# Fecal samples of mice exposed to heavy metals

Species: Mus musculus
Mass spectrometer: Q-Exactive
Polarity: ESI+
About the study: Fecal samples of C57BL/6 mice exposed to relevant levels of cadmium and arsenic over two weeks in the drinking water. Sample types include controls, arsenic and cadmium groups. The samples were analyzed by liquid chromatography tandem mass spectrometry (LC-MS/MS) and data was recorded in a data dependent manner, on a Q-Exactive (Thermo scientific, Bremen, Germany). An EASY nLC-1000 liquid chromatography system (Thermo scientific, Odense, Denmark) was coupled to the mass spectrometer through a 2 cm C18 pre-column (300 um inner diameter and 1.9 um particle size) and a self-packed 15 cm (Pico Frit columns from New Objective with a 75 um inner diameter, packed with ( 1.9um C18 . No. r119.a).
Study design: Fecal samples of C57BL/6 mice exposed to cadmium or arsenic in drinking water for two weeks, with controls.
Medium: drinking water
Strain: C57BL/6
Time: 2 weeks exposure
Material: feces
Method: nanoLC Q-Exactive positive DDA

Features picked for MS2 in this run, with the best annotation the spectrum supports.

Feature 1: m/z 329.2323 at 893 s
strong (>30%): 293.212 [C18H29O3+ (loss of 2 H2O)] 275.201 [C18H27O2+ (loss of 3 H2O)] 139.112 [C9H15O+] 99.081 [C6H11O+]
medium (5-30%): 311.223 [C18H31O4+ (loss of H2O)] 155.107 [C9H15O2+] 109.102 [C8H13+] 98.985 95.086 [C7H11+] 71.086 [C5H11+]
Assignment: Composition C18H33O5+; not identified further. Class: Fatty Acyls.

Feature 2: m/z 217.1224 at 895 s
strong (>30%): 217.123 [C14H17O2+ (precursor)] 189.128 [C13H17O+ (loss of CO)] 173.081 171.117 [C13H15+ (loss of CH2O2)] 157.101 [C12H13+ (loss of C2H4O2)] 155.070 111.044 [C6H7O2+]
medium (5-30%): 199.112 [C14H15O+ (loss of H2O)] 111.117 69.071 [C5H9+]
Assignment: Composition C14H17O2+; not identified further.

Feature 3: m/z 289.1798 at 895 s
strong (>30%): 191.107 [C12H15O2+ (loss of C6H10O)] 163.075 [C10H11O2+] 151.076 [C9H11O2+]
medium (5-30%): 271.170 [C18H23O2+ (loss of H2O)] 189.091 [C12H13O2+] 177.091 [C11H13O2+] 135.081 [C9H11O+] 109.102 [C8H13+] 95.086 [C7H11+] 81.071 [C6H9+]
Assignment: Composition C18H25O3+; not identified further.

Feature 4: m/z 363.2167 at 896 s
strong (>30%): 345.206 [C21H29O4+ (loss of H2O)] 327.196 [C21H27O3+ (loss of 2 H2O)] 309.185 [C21H25O2+ (loss of 3 H2O)] 223.169 [C14H23O2+] 205.159 [C14H21O+] 201.091 [C13H13O2+] 141.055 [C7H9O3+] 123.044 [C7H7O2+] 95.086 [C7H11+]
medium (5-30%): 81.071 [C6H9+]
Assignment: Ion C21H31O5+, likely [M+H]+ of C21H30O5; structure open.
Chance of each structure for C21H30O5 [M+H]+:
  Tricycloalternarene K, CC(CCCC(C)C1=CCC2(C)OC3=C(CC12)C(=O)CCC3O)C(=O)O: 8%
  CC(CCCC(C)C1=CCC2(C)OC3=C(CC12)C(=O)C(O)CC3)C(=O)O: 4%
  CC(C=O)=CCCC(C)C1=CCC(C)(O)C1CC1=C(O)CCC(O)C1=O: 3%
  something else: 85%

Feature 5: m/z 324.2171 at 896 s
strong (>30%): 151.076 [C9H11O2+]
medium (5-30%): 289.180 [C18H25O3+ (loss of H2O + NH3)] 271.170 [C18H23O2+ (loss of 2 H2O + NH3)] 191.107 [C12H15O2+] 163.076 [C10H11O2+]
weak (<5%): 278.187 177.091 151.110 109.102
Assignment: Ion C18H30NO4+, likely [M+NH4]+ of C18H26O4; structure open.
Chance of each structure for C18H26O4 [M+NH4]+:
  5'-Carboxy-gamma-chromanol, Cc1c(O)cc2c(c1C)OC(C)(CCCC(C)C(=O)O)CC2: 49%
  something else: 51%

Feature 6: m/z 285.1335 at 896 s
strong (>30%): 267.123 [C14H19O5+ (loss of H2O)] 107.050 [C7H7O+]
medium (5-30%): 267.196 249.185 119.071 [C5H11O3+] 101.060 [C5H9O2+] 95.086 [C7H11+] 83.050 [C5H7O+] 81.071 [C6H9+] 71.050 [C4H7O+]
Assignment: Composition C14H21O6+; not identified further. Class: Fatty Acyls.

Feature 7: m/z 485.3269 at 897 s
strong (>30%): 199.149 [C15H19+] 191.143 [C13H19O+] 187.148 [C14H19+] 185.133 [C14H17+] 149.096 [C10H13O+] 135.117 [C10H15+] 119.086 [C9H11+] 109.065 [C7H9O+]
medium (5-30%): 159.117 [C12H15+] 95.086 [C7H11+]
Assignment: Ion C30H45O5+, likely [M+H]+ of C30H44O5; structure open.

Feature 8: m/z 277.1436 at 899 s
strong (>30%): 259.133 [C16H19O3+ (loss of H2O)] 241.123 [C16H17O2+ (loss of 2 H2O)] 231.138 [C15H19O2+ (loss of CH2O2)] 135.117 [C10H15+] 121.102 [C9H13+]
medium (5-30%): 215.107 [C14H15O2+ (loss of C2H6O2)] 165.091 [C10H13O2+] 149.133 [C11H17+] 107.086 [C8H11+] 93.070 [C7H9+]
Assignment: Composition C16H21O4+; not identified further.

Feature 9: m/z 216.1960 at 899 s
strong (>30%): 181.159 [C12H21O+ (loss of H2O + NH3)] 111.045 57.034 [C3H5O+]
medium (5-30%): 199.170 [C12H23O2+ (loss of NH3)] 173.081 171.117 157.102 155.071 123.117 [C9H15+ (loss of C3H11NO2)] 75.045 [C3H7O2+]
Assignment: Ion C12H26NO2+, likely [M+NH4]+ of C12H22O2; structure open.

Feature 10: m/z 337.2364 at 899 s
strong (>30%): 337.234
medium (5-30%): 301.216 [C20H29O2+ (loss of 2 H2O)] 165.091 [C10H13O2+] 133.102 [C10H13+] 123.117 [C9H15+] 123.081 [C8H11O+] 109.102 [C8H13+] 107.086 [C8H11+] 95.086 [C7H11+] 81.071 [C6H9+]
Assignment: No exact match. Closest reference: FA 18:2;O3 ([M+H-2H2O]+ 293.2111), shifted by +44.0262 (+C2H4O). (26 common, 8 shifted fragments) Ion formula C20H33O4+. The link is tentative.

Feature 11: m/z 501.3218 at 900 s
strong (>30%): 233.154 [C15H21O2+] 199.148 [C15H19+] 187.148 [C14H19+] 185.133 [C14H17+] 175.148 [C13H19+] 149.096 [C10H13O+] 109.102 [C8H13+]
medium (5-30%): 455.317 [C29H43O4+ (loss of CH2O2)] 437.306 [C29H41O3+ (loss of CH2O2 + H2O)] 135.117 [C10H15+]
Assignment: Composition C30H45O6+; not identified further. Class: Prenol lipids.

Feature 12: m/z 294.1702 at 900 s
strong (>30%): 277.144 [C16H21O4+ (loss of NH3)] 259.133 [C16H19O3+ (loss of H2O + NH3)] 231.138 [C15H19O2+ (loss of CH5NO2)]
medium (5-30%): 241.123 [C16H17O2+ (loss of 2 H2O + NH3)] 217.123 [C14H17O2+ (loss of C2H7NO2)] 215.107 [C14H15O2+ (loss of C2H9NO2)] 189.091 [C12H13O2+] 165.091 [C10H13O2+] 95.086 [C7H11+] 93.070 [C7H9+]
Assignment: Ion C16H24NO4+, likely [M+NH4]+ of C16H20O4; structure open.
Chance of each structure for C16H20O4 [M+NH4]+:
  CC1=C(C)C(=O)C(CCC2(C)CCC(=O)O2)=C(C)C1=O: 26%
  something else: 74%

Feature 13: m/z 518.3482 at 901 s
strong (>30%): 483.312 [C30H43O5+ (loss of H2O + NH3)] 455.316 [C29H43O4+ (loss of CH5NO2)] 437.306 [C29H41O3+ (loss of CH7NO3)] 419.296 [C29H39O2+ (loss of CH9NO4)] 233.154 [C15H21O2+] 217.159 [C15H21O+] 175.148 [C13H19+] 149.096 [C10H13O+]
medium (5-30%): 245.154 [C16H21O2+] 221.154 [C14H21O2+]
Assignment: Composition C30H48NO6+; not identified further.

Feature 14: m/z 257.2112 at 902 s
strong (>30%): 223.206 203.180 [C15H23+ (loss of 3 H2O)] 127.112 [C8H15O+] 123.117 [C9H15+] 109.102 [C8H13+] 97.102 [C7H13+] 95.086 [C7H11+] 83.086 [C6H11+] 81.071 [C6H9+] 69.071 [C5H9+]
Assignment: Ion C15H29O3+, likely [M+H]+ of C15H28O3; structure open.

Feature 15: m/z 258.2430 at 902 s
strong (>30%): 223.206 [C15H27O+ (loss of H2O + NH3)]
medium (5-30%): 185.081 135.117 [C10H15+] 123.117 [C9H15+] 121.101 [C9H13+] 109.102 [C8H13+] 95.086 [C7H11+] 83.086 [C6H11+] 81.071 [C6H9+]
weak (<5%): 67.055 [C5H7+]
Assignment: Composition C15H32NO2+; not identified further.

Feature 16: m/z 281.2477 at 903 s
strong (>30%): 123.081 [C8H11O+] 121.102 [C9H13+] 109.102 [C8H13+] 107.086 [C8H11+] 97.102 [C7H13+] 95.086 [C7H11+] 83.086 [C6H11+] 81.071 [C6H9+] 67.055 [C5H7+] 57.071 [C4H9+]
Assignment: Composition C18H33O2+; not identified further.

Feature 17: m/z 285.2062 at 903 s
strong (>30%): 249.186 [C16H25O2+ (loss of 2 H2O)] 221.190 [C15H25O+ (loss of CH2O2 + H2O)] 203.180 [C15H23+ (loss of CH6O4)] 155.107 [C9H15O2+] 111.117 [C8H15+] 109.102 [C8H13+] 97.102 [C7H13+] 95.086 [C7H11+] 81.071 [C6H9+] 69.071 [C5H9+]
Assignment: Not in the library, but it fragments like Dodecanedioic acid (O=C(O)CCCCCCCCCCC(=O)O) offset by +54.0470 = +C4H6. (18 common, 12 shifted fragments) Ion C16H29O4+, neutral C16H28O4. The formula is firmer than the structure.

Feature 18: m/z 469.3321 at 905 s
strong (>30%): 207.175 [C14H23O+] 199.149 [C15H19+] 189.164 [C14H21+] 161.133 [C12H17+] 159.117 [C12H15+] 149.133 [C11H17+] 133.102 [C10H13+] 119.086 [C9H11+] 109.102 [C8H13+] 95.086 [C7H11+]
Assignment: Composition C30H45O4+; not identified further. Class: Prenol lipids.

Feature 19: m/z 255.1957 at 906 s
strong (>30%): 237.185 [C15H25O2+ (loss of H2O)] 177.128 [C12H17O+ (loss of C3H10O2)] 159.117 [C12H15+ (loss of C3H12O3)] 137.096 [C9H13O+] 121.102 [C9H13+] 109.102 [C8H13+] 95.086 [C7H11+]
medium (5-30%): 197.118 [C11H17O3+ (loss of C4H10)] 191.180 [C14H23+ (loss of CH2O2 + H2O)] 135.117 [C10H15+]
Assignment: Composition C15H27O3+; not identified further.

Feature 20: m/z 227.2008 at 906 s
strong (>30%): 191.107 149.096 135.117 121.102 [C9H13+] 109.102 [C8H13+] 97.102 [C7H13+] 95.086 [C7H11+] 85.065 [C5H9O+] 83.086 [C6H11+] 69.071 [C5H9+]
Assignment: Ion C14H27O2+, likely [M+H]+ of C14H26O2; structure open. Class: Fatty Acyls.

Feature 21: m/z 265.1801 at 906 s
strong (>30%): 265.180 [C16H25O3+ (precursor)] 247.170 [C16H23O2+ (loss of H2O)] 135.081 [C9H11O+] 123.081 [C8H11O+] 121.102 [C9H13+] 119.086 [C9H11+] 107.086 [C8H11+] 95.086 [C7H11+] 93.070 [C7H9+] 81.071 [C6H9+]
Assignment: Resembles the [M+H-2H2O]+ spectrum of FA 18:2;O3 (m/z 293.2111); the precursor differs by -C2H4. (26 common, 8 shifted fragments) That gives C16H25O3+. The link is tentative.

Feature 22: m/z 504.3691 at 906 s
strong (>30%): 245.154 [C16H21O2+] 217.159 [C15H21O+] 207.175 [C14H23O+] 189.164 [C14H21+] 187.148 [C14H19+] 161.132 [C12H17+] 159.117 [C12H15+] 149.133 [C11H17+] 109.102 [C8H13+] 95.086 [C7H11+]
Assignment: Ion C30H50NO5+, likely [M+NH4]+ of C30H46O5; structure open.

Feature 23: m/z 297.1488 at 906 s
strong (>30%): 297.149 [C19H21O3+ (precursor)] 279.232 279.138 [C19H19O2+ (loss of H2O)] 237.091 [C16H13O2+ (loss of C3H8O)] 123.117 [C9H15+] 121.102 [C9H13+] 109.102 [C8H13+] 99.081 [C6H11O+] 95.086 [C7H11+] 81.071 [C6H9+]
Assignment: Composition C19H21O3+; not identified further.

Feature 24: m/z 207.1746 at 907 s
strong (>30%): 207.175 [C14H23O+ (precursor)] 189.164 [C14H21+ (loss of H2O)] 133.101 [C10H13+ (loss of C4H10O)]
medium (5-30%): 161.133 [C12H17+ (loss of C2H6O)] 147.117 [C11H15+ (loss of C3H8O)] 123.117 [C9H15+ (loss of C5H8O)] 119.086 [C9H11+ (loss of C5H12O)] 109.102 [C8H13+ (loss of C6H10O)] 95.086 [C7H11+] 81.070 [C6H9+]
Assignment: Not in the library, but it fragments like b-Caryophyllene oxide (C=C1CCC2OC2(C)CCC2C1CC2(C)C) offset by -14.0157 = -CH2. (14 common, 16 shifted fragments) Likely C14H22O, observed as [M+H]+. Reads as one CH2 fewer (demethylated form or lower homolog). The scaffold is a hypothesis. Possibly an in-source product of 18.

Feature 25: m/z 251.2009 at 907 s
strong (>30%): 251.201 [C16H27O2+ (precursor)] 159.117 123.117 [C9H15+] 123.081 [C8H11O+] 121.102 [C9H13+] 109.102 [C8H13+] 95.086 [C7H11+] 81.071 [C6H9+] 69.071 [C5H9+]
medium (5-30%): 135.117 [C10H15+]
Assignment: Composition C16H27O2+; not identified further.

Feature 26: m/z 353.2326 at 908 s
strong (>30%): 289.217 [C19H29O2+ (loss of CH2O2 + H2O)] 149.133 [C11H17+]
medium (5-30%): 353.230 [C20H33O5+ (precursor)] 299.202 [C20H27O2+ (loss of 3 H2O)] 123.117 [C9H15+] 123.081 [C8H11O+] 121.102 [C9H13+] 109.102 [C8H13+] 95.086 [C7H11+] 81.071 [C6H9+]
Assignment: Ion C20H33O5+, likely [M+H]+ of C20H32O5; structure open.

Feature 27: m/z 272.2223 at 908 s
strong (>30%): 237.185 [C15H25O2+ (loss of H2O + NH3)] 219.175 [C15H23O+ (loss of 2 H2O + NH3)] 191.180 [C14H23+ (loss of CH7NO3)] 109.102 [C8H13+]
medium (5-30%): 199.097 177.164 [C13H21+ (loss of C2H9NO3)] 121.102 [C9H13+] 113.060 [C6H9O2+] 107.086 [C8H11+] 95.086 [C7H11+]
Assignment: Ion C15H30NO3+, likely [M+NH4]+ of C15H26O3; structure open.

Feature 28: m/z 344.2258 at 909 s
strong (>30%): 298.220 [C17H32NOS+ (loss of CH2O2)] 207.175 [C14H23O+] 189.164 [C14H21+] 109.102 [C8H13+] 75.027 [C3H7S+]
medium (5-30%): 133.086 95.086 [C7H11+] 92.053 [C3H10NS+] 89.060 81.071 [C6H9+]
Assignment: Ion C18H34NO3S+, likely [M+H]+ of C18H33NO3S; structure open.

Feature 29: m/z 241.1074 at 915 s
strong (>30%): 107.050 [C7H7O+]
medium (5-30%): 223.206 223.097 [C12H15O4+ (loss of H2O)] 209.060 123.117 [C9H15+] 121.102 [C9H13+] 117.055 [C5H9O3+] 109.102 [C8H13+] 95.086 [C7H11+] 81.071 [C6H9+]
Assignment: Ion C12H17O5+, likely [M+H]+ of C12H16O5; structure open.

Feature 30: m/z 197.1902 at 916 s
strong (>30%): 169.159 [C11H21O+ (loss of C2H4)]
medium (5-30%): 137.096 127.112 [C8H15O+ (loss of C5H10)] 123.117 [C9H15+ (loss of C4H10O)] 109.102 [C8H13+ (loss of C5H12O)] 95.086 [C7H11+] 81.071 [C6H9+] 71.050 [C4H7O+] 67.055 [C5H7+] 57.071 [C4H9+]
Assignment: Composition C13H25O+; not identified further.

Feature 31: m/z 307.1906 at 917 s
strong (>30%): 307.190 [C18H27O4+ (precursor)] 289.181 [C18H25O3+ (loss of H2O)] 271.171 [C18H23O2+ (loss of 2 H2O)] 191.107 [C12H15O2+] 190.050 151.076 [C9H11O2+] 109.102 [C8H13+]
medium (5-30%): 204.103 95.086 [C7H11+] 81.071 [C6H9+]
Assignment: Composition C18H27O4+; not identified further.

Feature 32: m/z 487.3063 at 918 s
strong (>30%): 423.289 [C28H39O3+ (loss of CH2O2 + H2O)] 395.296 [C27H39O2+ (loss of C2H4O4)] 353.248 [C24H33O2+] 335.238 [C24H31O+] 191.144 [C13H19O+] 173.133 [C13H17+] 161.133 [C12H17+] 159.117 [C12H15+] 95.086 [C7H11+]
medium (5-30%): 147.117 [C11H15+]
Assignment: Composition C29H43O6+; not identified further.

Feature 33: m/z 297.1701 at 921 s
strong (>30%): 223.097 [C12H15O4+ (loss of C4H10O)] 149.060 [C9H9O2+] 107.050 [C7H7O+]
medium (5-30%): 279.232 163.112 [C11H15O+] 123.081 [C8H11O+] 117.055 [C5H9O3+] 109.102 [C8H13+] 95.086 [C7H11+] 81.071 [C6H9+]
Assignment: Ion C16H25O5+, likely [M+H]+ of C16H24O5; structure open.

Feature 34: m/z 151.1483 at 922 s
strong (>30%): 151.148 [C11H19+ (precursor)] 133.102 109.102 [C8H13+ (loss of C3H6)] 109.065 107.086 [C8H11+ (loss of C3H8)] 105.070 95.086 [C7H11+ (loss of C4H8)] 93.070 [C7H9+ (loss of C4H10)] 89.060 81.070 [C6H9+ (loss of C5H10)]
Assignment: Composition C11H19+; not identified further.

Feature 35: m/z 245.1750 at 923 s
strong (>30%): 153.128 [C10H17O+ (loss of C3H8O3)] 135.117 [C10H15+]
medium (5-30%): 245.175 [C13H25O4+ (precursor)] 163.112 [C11H15O+ (loss of C2H10O3)] 121.102 [C9H13+] 107.086 [C8H11+] 97.065 [C6H9O+] 95.086 [C7H11+] 81.071 [C6H9+] 69.071 [C5H9+]
Assignment: Ion C13H25O4+, likely [M+H]+ of C13H24O4; structure open.

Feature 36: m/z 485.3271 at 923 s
strong (>30%): 467.317 [C30H43O4+ (loss of H2O)] 449.307 [C30H41O3+ (loss of 2 H2O)] 203.143 [C14H19O+] 199.148 [C15H19+] 187.148 [C14H19+] 185.133 [C14H17+] 171.117 [C13H15+] 161.133 [C12H17+] 159.117 [C12H15+] 95.086 [C7H11+]
Assignment: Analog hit: a known compound | C=C(C)C1CCC2(C(=O)O)CCC3(C)C(CCC4C5(C)CCC(=O)C(C)(C)C5C(O)CC43C)C12 | [M+H]+ | delta +13.9793 | +O -H2. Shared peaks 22, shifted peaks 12. So [M+H]+ of C30H44O5. The scaffold is a hypothesis.

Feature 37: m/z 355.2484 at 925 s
strong (>30%): 159.117 [C12H15+] 147.117 [C11H15+] 145.101 [C11H13+] 133.101 [C10H13+] 123.117 [C9H15+] 121.102 [C9H13+] 109.102 [C8H13+] 107.086 [C8H11+] 95.086 [C7H11+] 81.070 [C6H9+]
Assignment: Ion C20H35O5+, likely [M+H]+ of C20H34O5; structure open.

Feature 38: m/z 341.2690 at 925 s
strong (>30%): 149.133 [C11H17+] 121.102 [C9H13+] 109.102 [C8H13+] 109.065 107.086 [C8H11+] 95.086 [C7H11+] 93.070 [C7H9+] 83.086 [C6H11+] 81.071 [C6H9+] 69.071 [C5H9+]
Assignment: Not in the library, but it fragments like FA 20:3 offset by +34.0055 = +H2O2. (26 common, 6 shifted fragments) Formula C20H36O4, [M+H]+. Treat the relationship as a lead only.
